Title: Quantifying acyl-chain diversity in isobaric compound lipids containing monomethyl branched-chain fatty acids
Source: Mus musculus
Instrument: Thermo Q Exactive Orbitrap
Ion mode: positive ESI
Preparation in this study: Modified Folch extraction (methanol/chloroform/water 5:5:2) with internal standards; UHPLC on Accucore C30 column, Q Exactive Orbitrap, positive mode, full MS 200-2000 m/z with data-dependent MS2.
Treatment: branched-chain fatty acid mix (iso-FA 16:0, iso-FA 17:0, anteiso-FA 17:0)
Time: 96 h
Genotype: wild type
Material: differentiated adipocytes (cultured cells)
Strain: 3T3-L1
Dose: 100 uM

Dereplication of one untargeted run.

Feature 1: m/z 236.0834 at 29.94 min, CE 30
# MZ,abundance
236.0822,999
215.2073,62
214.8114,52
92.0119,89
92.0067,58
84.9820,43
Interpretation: Unknown.

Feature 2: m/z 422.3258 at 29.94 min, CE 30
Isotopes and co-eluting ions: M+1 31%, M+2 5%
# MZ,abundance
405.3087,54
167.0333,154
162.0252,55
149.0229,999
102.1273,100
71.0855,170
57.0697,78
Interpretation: C25H44NO4+; most likely C25H40O4 as [M+NH4]+. No structure assigned.
Annotated peaks: 57.0697: C4H9+; 71.0855: C5H11+; 149.0229: C8H5O3+; 167.0333: C8H7O4+

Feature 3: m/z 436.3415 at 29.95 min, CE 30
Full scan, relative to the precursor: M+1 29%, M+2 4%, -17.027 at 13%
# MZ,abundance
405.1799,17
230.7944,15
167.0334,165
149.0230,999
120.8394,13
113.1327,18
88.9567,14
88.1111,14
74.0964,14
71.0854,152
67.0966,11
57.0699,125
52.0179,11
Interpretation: C26H46NO4+; most likely C26H42O4 as [M+NH4]+. No structure assigned. Class: Benzene and substituted derivatives.
Annotated peaks: 57.0699: C4H9+; 71.0854: C5H11+; 149.0230: C8H5O3+; 167.0334: C8H7O4+

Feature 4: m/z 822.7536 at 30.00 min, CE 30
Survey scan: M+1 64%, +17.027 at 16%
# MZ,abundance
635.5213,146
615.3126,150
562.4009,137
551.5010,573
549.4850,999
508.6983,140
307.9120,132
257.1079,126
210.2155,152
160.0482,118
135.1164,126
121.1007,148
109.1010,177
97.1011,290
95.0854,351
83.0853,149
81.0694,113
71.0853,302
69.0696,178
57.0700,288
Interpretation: Level 3: TG 48:1 | C51H96O6 | [M+NH4]+.
Annotated peaks: 57.0700: C4H9+; 69.0696: C5H9+; 71.0853: C5H11+; 81.0694: C6H9+; 83.0853: C6H11+; 95.0854: C7H11+; 97.1011: C7H13+; 109.1010: C8H13+; 121.1007: C9H13+; 135.1164: C10H15+; 549.4850: C35H65O4+; 551.5010: C35H67O4+

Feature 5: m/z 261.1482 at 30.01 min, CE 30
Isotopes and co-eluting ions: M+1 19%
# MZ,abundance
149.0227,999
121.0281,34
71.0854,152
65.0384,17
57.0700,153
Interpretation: Composition C16H21O3+; not identified further.
Annotated peaks: 57.0700: C4H9+; 71.0854: C5H11+; 149.0227: C8H5O3+

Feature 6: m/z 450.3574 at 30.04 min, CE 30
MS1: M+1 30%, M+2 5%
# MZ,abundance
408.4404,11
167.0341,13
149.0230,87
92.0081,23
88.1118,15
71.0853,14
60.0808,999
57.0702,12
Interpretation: Composition C27H48NO4+; not identified further.
Annotated peaks: 60.0808: C3H10N+; 149.0230: C8H5O3+

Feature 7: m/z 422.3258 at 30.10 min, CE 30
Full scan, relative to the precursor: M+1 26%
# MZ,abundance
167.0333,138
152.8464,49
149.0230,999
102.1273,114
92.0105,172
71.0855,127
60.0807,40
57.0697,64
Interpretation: C25H44NO4+; most likely C25H40O4 as [M+NH4]+. No structure assigned.
Annotated peaks: 57.0697: C4H9+; 71.0855: C5H11+; 149.0230: C8H5O3+; 167.0333: C8H7O4+

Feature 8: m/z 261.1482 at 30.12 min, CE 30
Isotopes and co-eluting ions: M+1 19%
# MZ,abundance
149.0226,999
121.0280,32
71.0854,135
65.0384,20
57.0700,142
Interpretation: Composition C16H21O3+; not identified further.
Annotated peaks: 57.0700: C4H9+; 71.0854: C5H11+; 149.0226: C8H5O3+

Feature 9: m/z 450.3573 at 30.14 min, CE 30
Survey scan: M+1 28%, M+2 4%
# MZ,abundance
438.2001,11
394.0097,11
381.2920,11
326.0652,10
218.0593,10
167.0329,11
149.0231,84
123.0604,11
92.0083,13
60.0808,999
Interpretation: Composition C27H48NO4+; not identified further.
Annotated peaks: 60.0808: C3H10N+; 149.0231: C8H5O3+

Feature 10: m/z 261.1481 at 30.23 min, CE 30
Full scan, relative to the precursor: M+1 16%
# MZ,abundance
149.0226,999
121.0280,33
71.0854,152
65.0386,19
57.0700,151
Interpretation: Composition C16H21O3+; not identified further. Class: Benzene and substituted derivatives.
Annotated peaks: 57.0700: C4H9+; 71.0854: C5H11+; 149.0226: C8H5O3+

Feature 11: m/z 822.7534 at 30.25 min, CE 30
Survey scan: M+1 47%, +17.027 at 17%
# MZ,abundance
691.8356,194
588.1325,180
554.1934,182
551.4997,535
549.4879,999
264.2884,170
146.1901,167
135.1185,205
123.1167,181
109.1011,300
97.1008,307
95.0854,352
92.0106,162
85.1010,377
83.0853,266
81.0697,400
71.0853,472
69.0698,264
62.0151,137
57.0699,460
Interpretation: [M+NH4]+ of TG 48:1, C51H96O6 (rule-based lipid annotation).
Annotated peaks: 57.0699: C4H9+; 69.0698: C5H9+; 71.0853: C5H11+; 81.0697: C6H9+; 83.0853: C6H11+; 85.1010: C6H13+; 95.0854: C7H11+; 97.1008: C7H13+; 109.1011: C8H13+; 123.1167: C9H15+; 549.4879: C35H65O4+

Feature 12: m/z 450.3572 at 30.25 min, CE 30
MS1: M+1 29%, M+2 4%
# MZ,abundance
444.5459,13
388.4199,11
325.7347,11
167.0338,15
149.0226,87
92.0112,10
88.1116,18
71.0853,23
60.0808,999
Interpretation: Composition C27H48NO4+; not identified further.
Annotated peaks: 60.0808: C3H10N+; 149.0226: C8H5O3+

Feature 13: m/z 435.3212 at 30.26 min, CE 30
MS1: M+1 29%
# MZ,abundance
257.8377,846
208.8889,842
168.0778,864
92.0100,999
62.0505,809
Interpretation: No annotation.

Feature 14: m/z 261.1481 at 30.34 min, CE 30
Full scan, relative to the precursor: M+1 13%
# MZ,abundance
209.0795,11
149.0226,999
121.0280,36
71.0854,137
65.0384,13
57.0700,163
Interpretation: Composition C16H21O3+; not identified further.
Annotated peaks: 57.0700: C4H9+; 71.0854: C5H11+; 149.0226: C8H5O3+

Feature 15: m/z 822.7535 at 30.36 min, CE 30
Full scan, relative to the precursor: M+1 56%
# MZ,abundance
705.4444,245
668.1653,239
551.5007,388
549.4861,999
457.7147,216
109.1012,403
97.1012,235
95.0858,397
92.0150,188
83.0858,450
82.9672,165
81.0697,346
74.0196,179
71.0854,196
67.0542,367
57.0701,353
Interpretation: Lipid: TG 48:1 (C51H96O6, [M+NH4]+). Sum composition; the individual chains are not resolved.
Annotated peaks: 57.0701: C4H9+; 67.0542: C5H7+; 71.0854: C5H11+; 81.0697: C6H9+; 83.0858: C6H11+; 95.0858: C7H11+; 97.1012: C7H13+; 109.1012: C8H13+; 549.4861: C35H65O4+; 551.5007: C35H67O4+

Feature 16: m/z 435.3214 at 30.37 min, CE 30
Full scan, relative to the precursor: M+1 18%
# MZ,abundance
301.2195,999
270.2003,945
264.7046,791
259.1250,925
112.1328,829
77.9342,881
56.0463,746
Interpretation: No confident match or formula.

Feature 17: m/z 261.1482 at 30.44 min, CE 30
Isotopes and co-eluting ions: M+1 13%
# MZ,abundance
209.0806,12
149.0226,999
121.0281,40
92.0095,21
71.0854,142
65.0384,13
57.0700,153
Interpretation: Composition C16H21O3+; not identified further. Class: Benzene and substituted derivatives.
Annotated peaks: 57.0700: C4H9+; 71.0854: C5H11+; 149.0226: C8H5O3+

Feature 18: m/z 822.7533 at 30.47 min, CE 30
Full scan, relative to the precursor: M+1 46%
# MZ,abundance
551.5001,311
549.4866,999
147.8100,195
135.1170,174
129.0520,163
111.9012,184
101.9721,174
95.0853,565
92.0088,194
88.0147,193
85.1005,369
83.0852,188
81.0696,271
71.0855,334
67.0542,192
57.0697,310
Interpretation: Lipid: TG 48:1 (C51H96O6, [M+NH4]+). Only the total of carbons and double bonds is known.
Annotated peaks: 57.0697: C4H9+; 67.0542: C5H7+; 71.0855: C5H11+; 81.0696: C6H9+; 83.0852: C6H11+; 85.1005: C6H13+; 95.0853: C7H11+; 135.1170: C10H15+; 549.4866: C35H65O4+; 551.5001: C35H67O4+

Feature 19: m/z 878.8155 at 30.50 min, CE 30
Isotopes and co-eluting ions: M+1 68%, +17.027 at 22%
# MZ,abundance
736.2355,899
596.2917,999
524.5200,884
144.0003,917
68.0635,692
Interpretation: Unassigned.

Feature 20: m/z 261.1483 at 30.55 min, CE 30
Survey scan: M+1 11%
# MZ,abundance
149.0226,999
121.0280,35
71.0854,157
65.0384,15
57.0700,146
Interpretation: Composition C16H21O3+; not identified further.
Annotated peaks: 57.0700: C4H9+; 71.0854: C5H11+; 149.0226: C8H5O3+

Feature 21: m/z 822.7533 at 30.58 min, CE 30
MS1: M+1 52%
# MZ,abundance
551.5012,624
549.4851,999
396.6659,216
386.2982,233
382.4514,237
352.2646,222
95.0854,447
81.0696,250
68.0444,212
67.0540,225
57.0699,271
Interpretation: Lipid: TG 48:1 (C51H96O6, [M+NH4]+).
Annotated peaks: 57.0699: C4H9+; 67.0540: C5H7+; 81.0696: C6H9+; 95.0854: C7H11+; 549.4851: C35H65O4+; 551.5012: C35H67O4+

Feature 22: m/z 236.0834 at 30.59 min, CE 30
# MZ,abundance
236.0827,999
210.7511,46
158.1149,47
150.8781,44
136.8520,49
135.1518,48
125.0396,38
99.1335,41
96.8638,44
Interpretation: Not annotated.
